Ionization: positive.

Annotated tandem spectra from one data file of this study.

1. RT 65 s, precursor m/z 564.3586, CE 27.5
[69.083, 15]
[87.044, 13] C4H7O2+
[89.060, 100] C4H9O2+ (*CCOCCO)
[133.086, 65] C6H13O3+ (*CCOCCOCCO)
[M+NH4]+ of C24H50O13: dodecaethylene glycol, OCCOCCOCCOCCOCCOCCOCCOCCOCCOCCOCCOCCO. Likely class: Organooxygen compounds. Confidence 0.95.
Possible structures for C24H50O13 [M+NH4]+ (probability): 95% dodecaethylene glycol, OCCOCCOCCOCCOCCOCCOCCOCCOCCOCCOCCOCCO | 5% something else

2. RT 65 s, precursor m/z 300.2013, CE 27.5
[89.059, 100] C4H9O2+ (*CCOCCO)
[133.086, 58] C6H13O3+ (*CCOCCOCCO)
[136.061, 15]
[177.112, 18]
[283.174, 44] C12H27O7+
[M+NH4]+ of C12H26O7: Hexaethylene glycol, OCCOCCOCCOCCOCCOCCO. Likely class: Organooxygen compounds. Confidence 0.94.
Possible structures for C12H26O7 [M+NH4]+ (probability): 94% Hexaethylene glycol, OCCOCCOCCOCCOCCOCCO | 6% something else

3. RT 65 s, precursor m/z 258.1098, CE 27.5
[60.081, 3] C3H10N+
[85.028, 5]
[86.096, 5] C5H12N+
[104.107, 100] C5H14NO+
[125.000, 7] C2H6O4P+
[126.066, 4]
[184.073, 5]
[258.109, 14] C8H21NO6P+ precursor
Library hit: Glycero-3-phosphocholine; C8H20NO6P; [M+H]+; C[N+](C)(C)CCOP(=O)([O-])OCC(O)CO. Class: Glycerophospholipids.

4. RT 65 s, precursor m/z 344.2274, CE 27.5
[68.915, 3]
[87.044, 3]
[89.060, 100] C4H9O2+ (*CCOCCO)
[133.086, 65] C6H13O3+ (*CCOCCOCCO)
[177.112, 15] C8H17O4+ (*CCOCCOCCOCCO)
[239.149, 4]
[283.174, 3]
[327.200, 23] C14H31O8+
[M+NH4]+ of C14H30O8: heptaethylene glycol, OCCOCCOCCOCCOCCOCCOCCO. Likely class: Organooxygen compounds. Confidence 0.96.
Possible structures for C14H30O8 [M+NH4]+ (probability): 96% heptaethylene glycol, OCCOCCOCCOCCOCCOCCOCCO | 4% something else

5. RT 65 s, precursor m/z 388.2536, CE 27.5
[68.924, 4]
[68.935, 3]
[87.044, 5] C4H7O2+
[89.060, 100] C4H9O2+ (*CCOCCO)
[133.086, 65] C6H13O3+ (*CCOCCOCCO)
[177.112, 19] C8H17O4+ (*CCOCCOCCOCCO)
[283.174, 4]
[371.226, 18] C16H35O9+
[M+NH4]+ of C16H34O9: Octaethylene glycol, OCCOCCOCCOCCOCCOCCOCCOCCO. Likely class: Organooxygen compounds. Confidence 0.90.
Possible structures for C16H34O9 [M+NH4]+ (probability): 90% Octaethylene glycol, OCCOCCOCCOCCOCCOCCOCCOCCO | 10% something else

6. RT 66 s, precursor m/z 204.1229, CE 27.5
[60.081, 19] C3H10N+
[85.028, 100] C4H5O2+
[144.102, 4]
[145.049, 15] C6H9O4+
[149.023, 22]
[204.122, 34] C9H18NO4+ precursor
Ion formula C9H18NO4+; adduct and structure open. Likely class: Carboxylic acids and derivatives. Confidence 1.00.

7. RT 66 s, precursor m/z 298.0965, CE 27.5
[136.062, 100] C5H6N5+ protonated adenine
[298.097, 5] C11H16N5O3S+ precursor
[M+H]+ of C11H15N5O3S: 5'-methylthioadenosine, CSCC1OC(n2cnc3c(N)ncnc32)C(O)C1O. Likely class: 5'-deoxyribonucleosides. Confidence 0.96.
Possible structures for C11H15N5O3S [M+H]+ (probability): 96% 5'-methylthioadenosine, CSCC1OC(n2cnc3c(N)ncnc32)C(O)C1O | 4% something else

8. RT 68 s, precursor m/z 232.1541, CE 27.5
[60.081, 12] C3H10N+
[85.028, 100] C4H5O2+
[173.081, 20] C8H13O4+
[232.154, 38] C11H22NO4+ precursor
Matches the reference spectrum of CAR 4:0: C11H22NO4, ion [M]+. Compound class: acylcarnitine.

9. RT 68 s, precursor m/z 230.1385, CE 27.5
[55.054, 19] C4H7+
[102.055, 16] C4H8NO2+
[130.050, 100] C5H8NO3+
[212.164, 10]
[230.138, 73] C11H20NO4+ precursor
Ion formula C11H20NO4+; adduct and structure open. Likely class: Carboxylic acids and derivatives. Confidence 1.00.
Possible structures for C11H19NO4 [M+H]+ (probability): 12% 2-(cyclohexylamino)pentanedioic acid, O=C(O)CCC(NC1CCCCC1)C(=O)O | 88% something else

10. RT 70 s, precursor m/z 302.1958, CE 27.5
[60.081, 11] C3H10N+
[81.070, 40] C6H9+
[85.028, 13] C4H5O2+
[99.080, 80] C6H11O+
[141.091, 5] C8H13O2+
[144.102, 3] C7H14NO2+
[145.049, 5] C6H9O4+
[159.101, 10] C8H15O3+
[243.122, 14] C12H19O5+
[302.195, 100] C15H28NO5+ precursor
Likely formula C15H27NO5 ([M+H]+, ion C15H28NO5+). Confidence 0.94.
Possible structures for C15H27NO5 [M+H]+ (probability): 12% CC1CCCC(CC(=O)OC(CC(=O)[O-])C[N+](C)(C)C)O1 (in silico) | 3% CCC1CCC(CC(=O)OC(CC(=O)[O-])C[N+](C)(C)C)O1 (in silico) | 85% something else

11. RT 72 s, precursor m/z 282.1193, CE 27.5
[150.077, 100] C6H8N5+
[282.116, 6] C11H16N5O4+ precursor
Ion formula C11H16N5O4+; adduct and structure open. Confidence 0.98.

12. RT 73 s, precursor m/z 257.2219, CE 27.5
[95.085, 11] C7H11+
[104.107, 15] C5H14NO+
[126.066, 12]
[194.190, 19] C13H24N+
[240.195, 100] C14H26NO2+
Ion formula C14H29N2O2+; adduct and structure open. Confidence 0.94.

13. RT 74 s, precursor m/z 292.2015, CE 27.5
[57.070, 4] C4H9+
[122.924, 4]
[126.055, 6] C6H8NO2+
[139.914, 5]
[209.128, 18] C11H17N2O2+
[218.129, 10] C12H16N3O+
[292.201, 100] C16H26N3O2+ precursor
Likely formula C16H25N3O2 ([M+H]+, ion C16H26N3O2+). Likely class: Organonitrogen compounds. Confidence 0.95.

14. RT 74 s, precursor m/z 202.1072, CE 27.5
[70.065, 9] C4H8N+
[98.096, 4]
[114.055, 3]
[128.070, 100] C6H10NO2+
[142.086, 48] C7H12NO2+
[160.076, 13]
Ion formula C9H16NO4+; adduct and structure open. Likely class: Carboxylic acids and derivatives. Confidence 1.00.

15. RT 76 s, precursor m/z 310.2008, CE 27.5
[60.081, 7] C3H10N+
[79.054, 5] C6H7+
[85.028, 100] C4H5O2+
[93.070, 8] C7H9+
[98.984, 5]
[121.101, 15] C9H13+
[131.085, 4]
[149.096, 6] C10H13O+
[251.127, 7] C14H19O4+
[310.201, 48] C17H28NO4+ precursor
Level 3: CAR 10:3 | C17H27NO4 | [M+H]+.

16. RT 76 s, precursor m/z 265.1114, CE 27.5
[122.071, 100] C6H8N3+
[144.047, 26] C6H10NOS+
Ion formula C12H17N4OS+; adduct and structure open. Likely class: Diazines. Confidence 1.00.

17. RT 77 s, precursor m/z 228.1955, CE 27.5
[67.054, 29] C5H7+
[81.070, 42] C6H9+
[83.085, 45] C6H11+
[95.085, 100] C7H11+
[97.101, 32] C7H13+
[109.101, 68] C8H13+
[119.085, 26] C9H11+
[133.101, 28] C10H13+
[175.148, 86] C13H19+
[193.158, 27] C13H21O+
Ion formula C13H26NO2+; adduct and structure open. Likely class: Fatty Acyls. Confidence 1.00.

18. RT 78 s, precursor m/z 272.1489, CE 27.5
[130.050, 17] C5H8NO3+
[212.128, 8] C11H18NO3+
[230.138, 92] C11H20NO4+
[272.149, 100] C13H22NO5+ precursor
Ion formula C13H22NO5+; adduct and structure open. Confidence 0.95.

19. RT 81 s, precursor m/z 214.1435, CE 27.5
[95.085, 5] C7H11+
[124.112, 43] C8H14N+
[142.122, 8] C8H16NO+
[186.112, 14] C9H16NO3+
[214.143, 100] C11H20NO3+ precursor
Likely formula C11H19NO3 ([M+H]+, ion C11H20NO3+). Confidence 0.97.

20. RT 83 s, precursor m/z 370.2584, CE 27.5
[85.028, 15] C4H5O2+
[149.132, 46] C11H17+
[209.153, 29] C13H21O2+
[311.184, 13] C17H27O5+
[370.258, 100] C20H36NO5+ precursor
Ion formula C20H36NO5+; adduct and structure open. Confidence 0.97.

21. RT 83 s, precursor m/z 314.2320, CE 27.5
[85.028, 100] C4H5O2+
[153.127, 17] C10H17O+
[255.159, 16] C14H23O4+
[314.232, 66] C17H32NO4+ precursor
Ion formula C17H32NO4+; adduct and structure open. Likely class: Fatty Acyls. Confidence 1.00.

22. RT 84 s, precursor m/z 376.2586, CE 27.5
[57.070, 4] C4H9+
[113.059, 2] C6H9O2+
[209.128, 4] C11H17N2O2+
[275.174, 2] C16H23N2O2+
[292.201, 4] C16H26N3O2+
[293.185, 7] C16H25N2O3+
[302.186, 13] C17H24N3O2+
[303.188, 1]
[358.247, 1] C21H32N3O2+
[376.258, 100] C21H34N3O3+ precursor
Ion formula C21H34N3O3+; adduct and structure open. Likely class: Benzene and substituted derivatives. Confidence 0.93.

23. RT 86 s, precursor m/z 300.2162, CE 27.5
[55.018, 8] C3H3O+
[86.096, 100] C5H12N+
[89.060, 9]
[99.044, 8] C5H7O2+
[113.059, 22] C6H9O2+
[300.216, 58] C16H30NO4+ precursor
Ion formula C16H30NO4+; adduct and structure open. Confidence 0.98.

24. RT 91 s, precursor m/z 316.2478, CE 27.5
[55.018, 6]
[60.081, 12] C3H10N+
[85.028, 100] C4H5O2+
[127.039, 3]
[144.102, 3] C7H14NO2+
[155.143, 7] C10H19O+
[257.174, 13] C14H25O4+
[316.248, 68] C17H34NO4+ precursor
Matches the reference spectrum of CAR 10:0: C17H33NO4, ion [M+H]+. Belongs to acylcarnitine.

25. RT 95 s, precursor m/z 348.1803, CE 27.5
[55.018, 6] C3H3O+
[99.044, 100] C5H7O2+
[121.065, 7] C8H9O+
[149.060, 4]
[193.086, 9] C11H13O3+
[237.112, 10] C13H17O4+
Ion formula C19H26NO5+; adduct and structure open. Confidence 0.99.

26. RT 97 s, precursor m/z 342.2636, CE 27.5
[60.081, 14] C3H10N+
[85.028, 100] C4H5O2+
[240.232, 14] C15H30NO+
[283.189, 11] C16H27O4+
[342.263, 69] C19H36NO4+ precursor
Ion formula C19H36NO4+; adduct and structure open. Likely class: Fatty Acyls. Confidence 1.00.

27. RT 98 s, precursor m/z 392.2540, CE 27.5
[57.070, 64] C4H9+
[149.023, 14] C8H5O3+
[207.112, 24] C11H15N2O2+
[224.139, 13] C11H18N3O2+
[308.196, 99] C16H26N3O3+
[309.199, 8]
[374.243, 100] C21H32N3O3+
[375.246, 12]
[376.258, 58]
[392.254, 47] C21H34N3O4+ precursor
Ion formula probably C21H34N3O4+. Confidence 0.75.

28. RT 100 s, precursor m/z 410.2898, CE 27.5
[60.081, 9] C3H10N+
[67.054, 15] C5H7+
[68.957, 10]
[85.028, 10] C4H5O2+
[91.054, 9] C7H7+
[109.101, 15] C8H13+
[119.085, 10] C9H11+
[133.101, 12] C10H13+
[189.164, 20] C14H21+
[410.289, 100] C23H40NO5+ precursor
acylcarnitine; CAR 16:3;O; C23H39NO5; [M+H]+.

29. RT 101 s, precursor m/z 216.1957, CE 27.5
[80.948, 19]
[86.060, 6] C4H8NO+
[90.976, 5]
[100.075, 17] C5H10NO+
[111.044, 11]
[155.070, 18]
[173.081, 13]
[198.185, 100] C12H24NO+
[199.188, 5]
[216.195, 33] C12H26NO2+ precursor
Likely formula C12H25NO2 ([M+H]+, ion C12H26NO2+). Confidence 0.92.

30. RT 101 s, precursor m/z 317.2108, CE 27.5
[69.082, 55]
[85.028, 56] C4H5O2+
[95.085, 62] C7H11+
[137.096, 56] C9H13O+
[299.200, 100] C20H27O2+
Likely formula C20H28O3 ([M+H]+, ion C20H29O3+). Confidence 0.74.

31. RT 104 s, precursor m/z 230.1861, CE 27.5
[70.065, 6] C4H8N+
[72.081, 14] C4H10N+
[84.081, 100] C5H10N+
[86.096, 15] C5H12N+
[110.096, 18] C7H12N+
[130.086, 15] C6H12NO2+
[141.138, 7] C8H17N2+
[161.128, 7] C7H17N2O2+
[199.144, 13] C10H19N2O2+
[230.186, 12] C11H24N3O2+ precursor
Ion formula C11H24N3O2+; adduct and structure open. Confidence 0.95.

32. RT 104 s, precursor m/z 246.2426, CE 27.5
[57.070, 1] C4H9+
[68.956, 1]
[70.065, 2]
[88.076, 6]
[102.091, 2]
[106.086, 5]
[228.232, 6] C14H30NO+
[246.242, 100] C14H32NO2+ precursor
Ion formula C14H32NO2+; adduct and structure open. Confidence 1.00.

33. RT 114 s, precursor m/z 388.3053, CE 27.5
[60.081, 12] C3H10N+
[68.925, 12]
[85.028, 100] C4H5O2+
[89.059, 29]
[133.086, 17]
[388.306, 99] C21H42NO5+ precursor
acylcarnitine; CAR 14:0;O; C21H41NO5; [M+H]+.

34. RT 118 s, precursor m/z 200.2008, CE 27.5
[57.070, 2] C4H9+
[70.065, 2] C4H8N+
[71.085, 2] C5H11+
[88.075, 7] C4H10NO+
[102.091, 1] C5H12NO+
[173.096, 1]
[200.201, 100] C12H26NO+ precursor
Likely formula C12H25NO ([M+H]+, ion C12H26NO+). Confidence 0.94.
Possible structures for C12H25NO [M+H]+ (probability): 27% Dodecanamide, CCCCCCCCCCCC(N)=O | 6% 4-octylmorpholine, CCCCCCCCN1CCOCC1 | 67% something else

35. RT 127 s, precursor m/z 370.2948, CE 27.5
[60.081, 16] C3H10N+
[85.028, 100] C4H5O2+
[111.044, 4] C6H7O2+
[129.054, 6] C6H9O3+
[147.065, 5] C6H11O4+
[191.179, 5] C14H23+
[209.190, 5] C14H25O+
[288.288, 4] C17H38NO2+
[311.221, 10] C18H31O4+
[370.294, 77] C21H40NO4+ precursor
Lipid: CAR 14:1 (C21H39NO4, [M+H]+). The chain is known only by its carbons and double bonds.

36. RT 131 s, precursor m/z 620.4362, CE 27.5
[57.070, 48] C4H9+
[89.060, 100] C4H9O2+
[121.064, 25] C8H9O+
[133.086, 63] C6H13O3+
[233.190, 27] C16H25O+
[277.215, 32] C18H29O2+
Likely formula C32H58O10 ([M+NH4]+, ion C32H62NO10+). Confidence 0.95.
Possible structures for C32H58O10 [M+NH4]+ (probability): 48% Igepal CA, CC(C)(C)CC(C)(C)c1ccc(OCCOCCOCCOCCOCCOCCOCCOCCOCCO)cc1 | 10% CCCCCCCCc1ccc(OCCOCCOCCOCCOCCOCCOCCOCCOCCO)cc1 | 42% something else

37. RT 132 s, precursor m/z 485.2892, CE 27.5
[91.054, 12] C7H7+
[105.070, 3] C8H9+
[133.101, 100] C10H13+
[149.096, 4] C10H13O+
Level 3: C29H40O6 | [M+H]+ | c1cc(CCC)ccc1C1OC(C(O)CO)C2OC(c3ccc(CCC)cc3)OC(CCC)C2O1 or isomer. Belongs to Benzenoids / Benzene and substituted derivatives.

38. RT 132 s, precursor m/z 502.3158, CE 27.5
[68.947, 6]
[85.065, 6] C5H9O+
[91.054, 8] C7H7+
[111.080, 9]
[133.101, 100] C10H13+
[149.096, 30] C10H13O+
[153.090, 10] C9H13O2+
[171.101, 15] C9H15O3+
[189.112, 13] C9H17O4+
C29H40O6, [M+NH4]+: O1C(c2ccc(CCC)cc2)OC(C(O)CO)C2OC(c3ccc(CCC)cc3)OC(CCC)C12 or an isomer (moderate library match). Class: Benzenoids / Benzene and substituted derivatives.
